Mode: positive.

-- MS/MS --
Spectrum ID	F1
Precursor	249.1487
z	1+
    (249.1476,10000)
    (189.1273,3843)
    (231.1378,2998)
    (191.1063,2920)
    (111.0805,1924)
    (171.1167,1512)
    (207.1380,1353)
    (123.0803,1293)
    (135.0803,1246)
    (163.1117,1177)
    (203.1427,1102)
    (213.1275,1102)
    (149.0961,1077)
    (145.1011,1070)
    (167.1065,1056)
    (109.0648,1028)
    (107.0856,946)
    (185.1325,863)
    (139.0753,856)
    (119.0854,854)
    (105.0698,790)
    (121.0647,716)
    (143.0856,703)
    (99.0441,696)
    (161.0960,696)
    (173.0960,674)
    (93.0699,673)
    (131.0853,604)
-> Ion formula C15H21O3+; adduct and structure open. Estimated probability 1.00. Retention time: 198 s.
Assigned peaks: 93.0699 C7H9+ (C8H12O3 lost); 99.0441 C5H7O2+ (C10H14O lost); 105.0698 C8H9+ (C7H12O3 lost); 107.0856 C8H11+ (C7H10O3 lost); 109.0648 C7H9O+ (C8H12O2 lost); 111.0805 C7H11O+ (C8H10O2 lost); 119.0854 C9H11+ (C6H10O3 lost); 121.0647 C8H9O+ (C7H12O2 lost); 123.0803 C8H11O+ (C7H10O2 lost); 131.0853 C10H11+ (C5H10O3 lost); 135.0803 C9H11O+ (C6H10O2 lost); 139.0753 C8H11O2+ (C7H10O lost); 143.0856 C11H11+ (C4H10O3 lost); 145.1011 C11H13+ (C4H8O3 lost); 149.0961 C10H13O+ (C5H8O2 lost); 161.0960 C11H13O+ (C4H8O2 lost); 163.1117 C11H15O+ (C4H6O2 lost); 167.1065 C10H15O2+ (C5H6O lost); 171.1167 C13H15+ (C2H6O3 lost); 173.0960 C12H13O+ (C3H8O2 lost); 185.1325 C14H17+ (CH2O2 + H2O lost); 189.1273 C13H17O+ (C2H4O2 lost); 191.1063 C12H15O2+ (C3H6O lost); 203.1427 C14H19O+ (CH2O2 lost); 207.1380 C13H19O2+ (C2H2O lost); 213.1275 C15H17O+ (2 H2O lost); 231.1378 C15H19O2+ (H2O lost); 249.1476 C15H21O3+ precursor

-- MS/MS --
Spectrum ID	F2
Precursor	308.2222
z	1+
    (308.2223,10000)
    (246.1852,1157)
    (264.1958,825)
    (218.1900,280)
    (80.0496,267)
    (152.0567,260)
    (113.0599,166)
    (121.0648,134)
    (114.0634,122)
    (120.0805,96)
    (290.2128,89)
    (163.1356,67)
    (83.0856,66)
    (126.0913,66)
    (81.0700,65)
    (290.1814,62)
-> Ion formula C18H30NO3+; adduct and structure open. Estimated probability 0.92. Retention time: 198 s.
Assigned peaks: 80.0496 C5H6N+; 81.0700 C6H9+; 83.0856 C6H11+; 113.0599 C6H9O2+ (C12H21NO lost); 120.0805 C8H10N+ (C10H20O3 lost); 121.0648 C8H9O+ (C10H21NO2 lost); 126.0913 C7H12NO+ (C11H18O2 lost); 218.1900 C15H24N+ (C3H6O3 lost); 246.1852 C16H24NO+ (C2H6O2 lost); 264.1958 C16H26NO2+ (C2H4O lost); 308.2223 C18H30NO3+ precursor

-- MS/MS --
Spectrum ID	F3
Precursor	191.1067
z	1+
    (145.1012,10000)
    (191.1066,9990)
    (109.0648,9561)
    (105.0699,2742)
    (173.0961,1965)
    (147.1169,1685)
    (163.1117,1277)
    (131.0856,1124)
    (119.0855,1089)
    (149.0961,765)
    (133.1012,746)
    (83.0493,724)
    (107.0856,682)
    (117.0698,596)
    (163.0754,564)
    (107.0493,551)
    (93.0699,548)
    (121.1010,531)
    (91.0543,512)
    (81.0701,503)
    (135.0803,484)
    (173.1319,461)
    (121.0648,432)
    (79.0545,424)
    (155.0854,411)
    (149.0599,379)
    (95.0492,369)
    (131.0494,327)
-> Ion formula C12H15O2+; adduct and structure open. Estimated probability 1.00. Retention time: 203 s.
Assigned peaks: 79.0545 C6H7+ (C6H8O2 lost); 81.0701 C6H9+ (C6H6O2 lost); 83.0493 C5H7O+ (C7H8O lost); 91.0543 C7H7+ (C5H8O2 lost); 93.0699 C7H9+ (C5H6O2 lost); 105.0699 C8H9+ (C4H6O2 lost); 107.0493 C7H7O+ (C5H8O lost); 107.0856 C8H11+ (C4H4O2 lost); 109.0648 C7H9O+ (C5H6O lost); 117.0698 C9H9+ (C3H6O2 lost); 119.0855 C9H11+ (C3H4O2 lost); 121.0648 C8H9O+ (C4H6O lost); 131.0856 C10H11+ (C2H4O2 lost); 133.1012 C10H13+ (C2H2O2 lost); 135.0803 C9H11O+ (C3H4O lost); 145.1012 C11H13+ (CH2O2 lost); 147.1169 C11H15+ (CO2 lost); 149.0961 C10H13O+ (C2H2O lost); 155.0854 C12H11+ (2 H2O lost); 163.0754 C10H11O2+ (C2H4 lost); 163.1117 C11H15O+ (CO lost); 173.0961 C12H13O+ (H2O lost); 191.1066 C12H15O2+ precursor

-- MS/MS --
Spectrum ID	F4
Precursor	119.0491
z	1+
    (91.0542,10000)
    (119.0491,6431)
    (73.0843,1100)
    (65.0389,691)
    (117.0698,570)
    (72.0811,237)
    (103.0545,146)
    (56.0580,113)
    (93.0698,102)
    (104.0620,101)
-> Ion formula C8H7O+; adduct and structure open. Possibly formed in the source. Estimated probability 0.99. Retention time: 194 s.
Assigned peaks: 65.0389 C5H5+ (C3H2O lost); 91.0542 C7H7+ (CO lost); 119.0491 C8H7O+ precursor

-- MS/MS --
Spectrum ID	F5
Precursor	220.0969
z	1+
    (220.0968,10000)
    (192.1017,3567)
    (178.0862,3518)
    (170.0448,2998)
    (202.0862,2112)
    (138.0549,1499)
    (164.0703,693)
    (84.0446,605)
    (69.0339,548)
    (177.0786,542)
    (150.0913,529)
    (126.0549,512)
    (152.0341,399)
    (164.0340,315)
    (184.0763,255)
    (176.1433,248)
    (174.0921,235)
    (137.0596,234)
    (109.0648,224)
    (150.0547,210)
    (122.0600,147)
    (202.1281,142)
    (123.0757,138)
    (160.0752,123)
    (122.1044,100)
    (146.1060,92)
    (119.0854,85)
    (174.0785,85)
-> Ion formula C12H14NO3+; adduct and structure open. Estimated probability 0.94. Retention time: 200 s.
Assigned peaks: 69.0339 C4H5O+ (C8H9NO2 lost); 84.0446 C4H6NO+ (C8H8O2 lost); 109.0648 C7H9O+ (C5H5NO2 lost); 122.0600 C7H8NO+ (C5H6O2 lost); 126.0549 C6H8NO2+ (C6H6O lost); 137.0596 C8H9O2+ (C4H5NO lost); 138.0549 C7H8NO2+ (C5H6O lost); 150.0547 C8H8NO2+ (C4H6O lost); 150.0913 C9H12NO+ (C3H2O2 lost); 152.0341 C7H6NO3+ (C5H8 lost); 164.0340 C8H6NO3+ (C4H8 lost); 164.0703 C9H10NO2+ (C3H4O lost); 174.0921 C11H12NO+ (CH2O2 lost); 177.0786 C10H11NO2+•; 178.0862 C10H12NO2+ (C2H2O lost); 184.0763 C12H10NO+ (2 H2O lost); 192.1017 C11H14NO2+ (CO lost); 202.0862 C12H12NO2+ (H2O lost); 220.0968 C12H14NO3+ precursor

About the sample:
Source given for the study: environmental samples
Acquired on: Q Exactive
Method: C18 reversed-phase, positive mode, Q Exactive DDA
Title: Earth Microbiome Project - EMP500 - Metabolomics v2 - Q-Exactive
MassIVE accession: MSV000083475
